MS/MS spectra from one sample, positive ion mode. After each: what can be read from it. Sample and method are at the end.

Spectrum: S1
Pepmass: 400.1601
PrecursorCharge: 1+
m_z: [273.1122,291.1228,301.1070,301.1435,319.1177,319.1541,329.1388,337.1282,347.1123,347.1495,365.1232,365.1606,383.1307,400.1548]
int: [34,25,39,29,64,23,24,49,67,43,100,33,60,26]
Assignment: Ion formula C18H26NO9+; adduct and structure open. Eluted at 3.9 min.
Annotated peaks: 273.1122 = C16H17O4+ loss of C2H9NO5 | 291.1228 = C16H19O5+ loss of C2H7NO4 | 301.1070 = C17H17O5+ loss of CH9NO4 | 319.1177 = C17H19O6+ loss of CH7NO3 | 337.1282 = C17H21O7+ loss of CH5NO2 | 347.1123 = C18H19O7+ loss of 2 H2O + NH3 | 365.1232 = C18H21O8+ loss of H2O + NH3

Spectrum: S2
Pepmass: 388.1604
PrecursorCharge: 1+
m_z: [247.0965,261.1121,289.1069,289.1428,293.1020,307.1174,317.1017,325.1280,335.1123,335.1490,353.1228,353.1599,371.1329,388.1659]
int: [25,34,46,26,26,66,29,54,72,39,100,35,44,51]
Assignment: Ion formula C17H26NO9+; adduct and structure open. Eluted at 3.9 min.
Annotated peaks: 247.0965 = C14H15O4+ loss of C3H11NO5 | 261.1121 = C15H17O4+ loss of C2H9NO5 | 289.1069 = C16H17O5+ loss of CH9NO4 | 293.1020 = C15H17O6+ loss of C2H9NO3 | 307.1174 = C16H19O6+ loss of CH7NO3 | 317.1017 = C17H17O6+ loss of H9NO3 | 325.1280 = C16H21O7+ loss of CH5NO2 | 335.1123 = C17H19O7+ loss of 2 H2O + NH3 | 353.1228 = C17H21O8+ loss of H2O + NH3 | 371.1329 = C17H23O9+ loss of NH3

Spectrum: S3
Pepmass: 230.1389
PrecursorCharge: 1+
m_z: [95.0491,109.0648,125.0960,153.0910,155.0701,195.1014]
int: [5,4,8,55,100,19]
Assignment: Ion formula C11H20NO4+; adduct and structure open. Eluted at 4.0 min.
Annotated peaks: 95.0491 = C6H7O+ loss of C5H13NO3 | 109.0648 = C7H9O+ loss of C4H11NO3 | 125.0960 = C8H13O+ loss of C3H7NO3 | 153.0910 = C9H13O2+ loss of C2H7NO2 | 155.0701 = C8H11O3+ loss of C3H9NO | 195.1014 = C11H15O3+ loss of H2O + NH3

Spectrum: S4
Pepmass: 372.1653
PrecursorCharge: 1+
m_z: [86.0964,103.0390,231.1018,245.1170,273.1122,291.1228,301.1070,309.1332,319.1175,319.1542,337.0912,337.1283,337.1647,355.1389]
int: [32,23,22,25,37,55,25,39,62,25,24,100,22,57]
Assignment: Ion formula C17H26NO8+; adduct and structure open. Eluted at 3.9 min.
Annotated peaks: 103.0390 = C4H7O3+ | 231.1018 = C14H15O3+ loss of C3H11NO5 | 245.1170 = C15H17O3+ loss of C2H9NO5 | 273.1122 = C16H17O4+ loss of CH9NO4 | 291.1228 = C16H19O5+ loss of CH7NO3 | 301.1070 = C17H17O5+ loss of H9NO3 | 309.1332 = C16H21O6+ loss of CH5NO2 | 319.1175 = C17H19O6+ loss of 2 H2O + NH3 | 337.1283 = C17H21O7+ loss of H2O + NH3 | 355.1389 = C17H23O8+ loss of NH3

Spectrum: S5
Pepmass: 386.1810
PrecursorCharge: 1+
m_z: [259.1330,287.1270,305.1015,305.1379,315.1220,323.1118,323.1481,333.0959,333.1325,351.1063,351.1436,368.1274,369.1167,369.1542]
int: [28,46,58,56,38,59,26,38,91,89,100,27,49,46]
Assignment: C18H28NO8+; most likely C18H24O8 as [M+NH4]+. No structure assigned. Eluted at 3.9 min.
Annotated peaks: 259.1330 = C16H19O3+ loss of C2H9NO5 | 287.1270 = C17H19O4+ loss of CH9NO4 | 305.1015 = C16H17O6+ loss of C2H11NO2 | 305.1379 = C17H21O5+ loss of CH7NO3 | 315.1220 = C18H19O5+ loss of H9NO3 | 323.1118 = C16H19O7+ loss of C2H9NO | 323.1481 = C17H23O6+ loss of CH5NO2 | 333.1325 = C18H21O6+ loss of 2 H2O + NH3 | 351.1436 = C18H23O7+ loss of H2O + NH3 | 369.1542 = C18H25O8+ loss of NH3

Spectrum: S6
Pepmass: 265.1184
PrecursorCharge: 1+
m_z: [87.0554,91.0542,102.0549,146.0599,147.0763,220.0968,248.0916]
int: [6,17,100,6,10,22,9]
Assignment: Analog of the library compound (NC(CC(=O)NC(=O)Cc1ccccc1)C(=O)O); mass difference +14.0157, +CH2. That gives C13H16N2O4 ([M+H]+). The scaffold is a hypothesis. Eluted at 4.1 min.
Annotated peaks: 87.0554 = C3H7N2O+ loss of C10H10O3 | 91.0542 = C7H7+ loss of C6H10N2O4 | 102.0549 = C4H8NO2+ loss of C9H9NO2 | 146.0599 = C9H8NO+ loss of C4H9NO3 | 147.0763 = C5H11N2O3+ loss of C8H6O | 220.0968 = C12H14NO3+ loss of CH3NO | 248.0916 = C13H14NO4+ loss of NH3

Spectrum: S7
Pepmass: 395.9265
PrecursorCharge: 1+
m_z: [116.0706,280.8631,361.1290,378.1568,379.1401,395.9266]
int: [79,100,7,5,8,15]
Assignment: Not annotated. Eluted at 4.0 min.

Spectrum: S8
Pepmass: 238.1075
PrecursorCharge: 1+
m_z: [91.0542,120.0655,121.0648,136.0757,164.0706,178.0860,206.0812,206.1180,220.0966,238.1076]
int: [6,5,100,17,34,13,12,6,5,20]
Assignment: C12H16NO4+; most likely C12H15NO4 as [M+H]+. No structure assigned. Eluted at 4.1 min.
Structure candidates for C12H15NO4 [M+H]+, most likely first: CC(C(=O)O)C(=O)NCCc1ccc(O)cc1: 13% | 4-[2-(4-hydroxyphenyl)ethylamino]-4-oxobutanoic acid, O=C(O)CCC(=O)NCCc1ccc(O)cc1: 3% | none of these: 84%
Annotated peaks: 91.0542 = C7H7+ loss of C5H9NO4 | 120.0655 = C4H10NO3+ loss of C8H6O | 121.0648 = C8H9O+ loss of C4H7NO3 | 136.0757 = C8H10NO+ loss of C4H6O3 | 164.0706 = C9H10NO2+ loss of C3H6O2 | 178.0860 = C10H12NO2+ loss of C2H4O2 | 206.0812 = C11H12NO3+ loss of CH4O | 220.0966 = C12H14NO3+ loss of H2O | 238.1076 = C12H16NO4+ (precursor)

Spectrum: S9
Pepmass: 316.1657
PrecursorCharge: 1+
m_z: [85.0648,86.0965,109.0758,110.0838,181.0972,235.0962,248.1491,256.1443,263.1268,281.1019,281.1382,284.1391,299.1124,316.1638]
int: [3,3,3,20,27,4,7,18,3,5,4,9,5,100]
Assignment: Tentative composition C17H22N3O3+. This ion alone may not settle the call. Eluted at 3.6 min.
Annotated peaks: 85.0648 = C5H9O+ | 86.0965 = C5H12N+ | 109.0758 = C6H9N2+ | 181.0972 = C9H13N2O2+ loss of C8H9NO | 256.1443 = C15H18N3O+ loss of C2H4O2 | 263.1268 = C13H17N3O3+• | 284.1391 = C16H18N3O2+ loss of CH4O | 316.1638 = C17H22N3O3+ (precursor)

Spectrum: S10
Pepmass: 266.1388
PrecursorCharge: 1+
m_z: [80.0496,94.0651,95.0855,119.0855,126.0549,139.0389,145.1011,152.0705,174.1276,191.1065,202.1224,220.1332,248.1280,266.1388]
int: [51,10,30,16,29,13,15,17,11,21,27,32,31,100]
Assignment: Ion formula C14H20NO4+; adduct and structure open. Eluted at 3.8 min.
Annotated peaks: 80.0496 = C5H6N+ loss of C9H14O4 | 94.0651 = C6H8N+ loss of C8H12O4 | 95.0855 = C7H11+ loss of C7H9NO4 | 119.0855 = C9H11+ loss of C5H9NO4 | 126.0549 = C6H8NO2+ loss of C8H12O2 | 139.0389 = C7H7O3+ loss of C7H13NO | 145.1011 = C11H13+ loss of C3H7NO4 | 152.0705 = C8H10NO2+ loss of C6H10O2 | 174.1276 = C12H16N+ loss of C2H4O4 | 191.1065 = C12H15O2+ loss of C2H5NO2 | 202.1224 = C13H16NO+ loss of CH2O2 + H2O | 220.1332 = C13H18NO2+ loss of CH2O2 | 248.1280 = C14H18NO3+ loss of H2O | 266.1388 = C14H20NO4+ (precursor)

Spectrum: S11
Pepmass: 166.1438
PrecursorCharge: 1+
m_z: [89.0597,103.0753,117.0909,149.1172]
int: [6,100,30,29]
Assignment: C7H20NO3+; most likely C7H16O3 as [M+NH4]+. No structure assigned. Eluted at 3.6 min.
Structure candidates for C7H16O3 [M+NH4]+, most likely first: 1-ethoxy-2-(2-methoxyethoxy)ethane, CCOCCOCCOC: 7% | 1-ethoxy-2,3-dimethoxypropane, CCOCC(COC)OC: 3% | none of these: 90%
Annotated peaks: 89.0597 = C4H9O2+ loss of C3H11NO | 103.0753 = C5H11O2+ loss of C2H9NO | 117.0909 = C6H13O2+ loss of CH7NO | 149.1172 = C7H17O3+ loss of NH3

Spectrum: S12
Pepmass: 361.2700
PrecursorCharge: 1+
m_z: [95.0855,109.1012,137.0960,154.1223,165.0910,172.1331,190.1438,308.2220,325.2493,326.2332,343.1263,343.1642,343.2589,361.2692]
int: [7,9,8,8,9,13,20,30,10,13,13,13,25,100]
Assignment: C18H37N2O5+; most likely C18H36N2O5 as [M+H]+. No structure assigned. Eluted at 3.9 min.
Annotated peaks: 95.0855 = C7H11+ | 109.1012 = C8H13+ | 137.0960 = C9H13O+ | 154.1223 = C9H16NO+ | 165.0910 = C10H13O2+ loss of C8H24N2O3 | 172.1331 = C9H18NO2+ loss of C9H19NO3 | 190.1438 = C9H20NO3+ loss of C9H17NO2 | 308.2220 = C18H30NO3+ loss of 2 H2O + NH3 | 325.2493 = C18H33N2O3+ loss of 2 H2O | 326.2332 = C18H32NO4+ loss of H2O + NH3 | 343.2589 = C18H35N2O4+ loss of H2O | 361.2692 = C18H37N2O5+ (precursor)

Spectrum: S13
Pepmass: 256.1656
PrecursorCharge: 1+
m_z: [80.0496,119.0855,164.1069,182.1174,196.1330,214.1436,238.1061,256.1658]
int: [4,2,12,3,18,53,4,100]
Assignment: Tentative composition C12H22N3O3+. Eluted at 3.8 min.
Annotated peaks: 80.0496 = C5H6N+ loss of C7H16N2O3 | 119.0855 = C9H11+ loss of C3H11N3O3 | 164.1069 = C10H14NO+ loss of C2H8N2O2 | 182.1174 = C10H16NO2+ loss of C2H6N2O | 196.1330 = C11H18NO2+ loss of CH4N2O | 214.1436 = C11H20NO3+ loss of CH2N2 | 256.1658 = C12H22N3O3+ (precursor)

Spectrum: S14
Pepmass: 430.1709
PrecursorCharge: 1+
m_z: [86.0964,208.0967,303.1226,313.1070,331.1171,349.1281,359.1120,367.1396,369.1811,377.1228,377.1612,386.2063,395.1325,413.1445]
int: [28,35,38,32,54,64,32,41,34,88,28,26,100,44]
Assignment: Ion formula C19H28NO10+; adduct and structure open. Eluted at 3.8 min.
Annotated peaks: 208.0967 = C11H14NO3+ | 303.1226 = C17H19O5+ loss of C2H9NO5 | 313.1070 = C18H17O5+ loss of CH11NO5 | 331.1171 = C18H19O6+ loss of CH9NO4 | 349.1281 = C18H21O7+ loss of CH7NO3 | 359.1120 = C19H19O7+ loss of H9NO3 | 367.1396 = C18H23O8+ loss of CH5NO2 | 377.1228 = C19H21O8+ loss of 2 H2O + NH3 | 395.1325 = C19H23O9+ loss of H2O + NH3 | 413.1445 = C19H25O10+ loss of NH3

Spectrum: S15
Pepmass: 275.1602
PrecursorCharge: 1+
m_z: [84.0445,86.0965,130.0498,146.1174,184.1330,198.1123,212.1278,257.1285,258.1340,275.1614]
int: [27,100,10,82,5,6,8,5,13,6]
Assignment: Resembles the [M+H]+ spectrum of gamma-Glutamylleucine (CC(C)CC(NC(=O)CCC(N)C(=O)O)C(=O)O, m/z 261.1445); the precursor differs by +CH2. That gives C12H22N2O5 ([M+H]+). Likely change: one more CH2 (methylated form or homolog). Eluted at 3.8 min.
Annotated peaks: 84.0445 = C4H6NO+ loss of C8H17NO4 | 86.0965 = C5H12N+ loss of C7H11NO5 | 130.0498 = C5H8NO3+ loss of C7H15NO2 | 146.1174 = C7H16NO2+ loss of C5H7NO3 | 184.1330 = C10H18NO2+ loss of C2H5NO3 | 198.1123 = C10H16NO3+ loss of C2H7NO2 | 212.1278 = C11H18NO3+ loss of CH5NO2 | 258.1340 = C12H20NO5+ loss of NH3 | 275.1614 = C12H23N2O5+ (precursor)

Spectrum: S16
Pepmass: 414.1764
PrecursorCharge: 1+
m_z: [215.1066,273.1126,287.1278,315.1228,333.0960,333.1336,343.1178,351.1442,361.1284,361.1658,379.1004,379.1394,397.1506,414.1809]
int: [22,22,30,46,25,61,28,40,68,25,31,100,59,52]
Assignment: No annotation. Eluted at 4.0 min.

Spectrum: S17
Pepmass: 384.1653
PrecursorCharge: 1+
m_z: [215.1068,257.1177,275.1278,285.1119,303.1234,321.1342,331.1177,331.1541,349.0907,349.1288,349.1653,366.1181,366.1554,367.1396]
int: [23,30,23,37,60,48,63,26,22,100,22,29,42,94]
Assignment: Not annotated. Eluted at 3.9 min.

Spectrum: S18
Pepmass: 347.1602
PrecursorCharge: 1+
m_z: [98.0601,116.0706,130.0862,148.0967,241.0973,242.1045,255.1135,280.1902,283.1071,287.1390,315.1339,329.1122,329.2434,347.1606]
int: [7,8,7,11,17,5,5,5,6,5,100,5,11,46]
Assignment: C18H23N2O5+; most likely C18H22N2O5 as [M+H]+. No structure assigned. Eluted at 3.8 min.
Annotated peaks: 98.0601 = C5H8NO+ | 116.0706 = C5H10NO2+ | 130.0862 = C6H12NO2+ | 148.0967 = C6H14NO3+ loss of C12H9NO2 | 241.0973 = C14H13N2O2+ loss of C4H10O3 | 255.1135 = C15H15N2O2+ loss of C3H8O3 | 283.1071 = C16H15N2O3+ loss of C2H8O2 | 287.1390 = C16H19N2O3+ loss of C2H4O2 | 315.1339 = C17H19N2O4+ loss of CH4O | 347.1606 = C18H23N2O5+ (precursor)

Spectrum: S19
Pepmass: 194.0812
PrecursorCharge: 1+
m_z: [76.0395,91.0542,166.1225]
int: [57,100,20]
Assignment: Best structure, with high confidence: Phenylacetylglycine, O=C(O)CNC(=O)Cc1ccccc1 (C10H11NO3, [M+H]+). Eluted at 3.8 min.
Structure candidates for C10H11NO3 [M+H]+, most likely first: Phenylacetylglycine, O=C(O)CNC(=O)Cc1ccccc1: 91% | none of these: 9%
Annotated peaks: 76.0395 = C2H6NO2+ loss of C8H6O | 91.0542 = C7H7+ benzyl/tropylium

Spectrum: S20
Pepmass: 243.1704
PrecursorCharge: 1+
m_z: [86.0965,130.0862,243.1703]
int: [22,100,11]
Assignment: C12H23N2O3+; most likely C12H22N2O3 as [M+H]+. No structure assigned. Class: Carboxylic acids and derivatives. Eluted at 3.8 min.
Annotated peaks: 86.0965 = C5H12N+ loss of C7H11NO3 | 130.0862 = C6H12NO2+ loss of C6H11NO | 243.1703 = C12H23N2O3+ (precursor)

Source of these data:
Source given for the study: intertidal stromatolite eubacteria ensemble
Acquired on: Q Exactive
Study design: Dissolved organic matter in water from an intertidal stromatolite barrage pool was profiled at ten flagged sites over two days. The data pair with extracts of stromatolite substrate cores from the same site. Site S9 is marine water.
Run details: site: S9; method: C18 reverse phase, positive ESI, Q Exactive; material: pool water (dissolved organic matter); setting: marine water
Study: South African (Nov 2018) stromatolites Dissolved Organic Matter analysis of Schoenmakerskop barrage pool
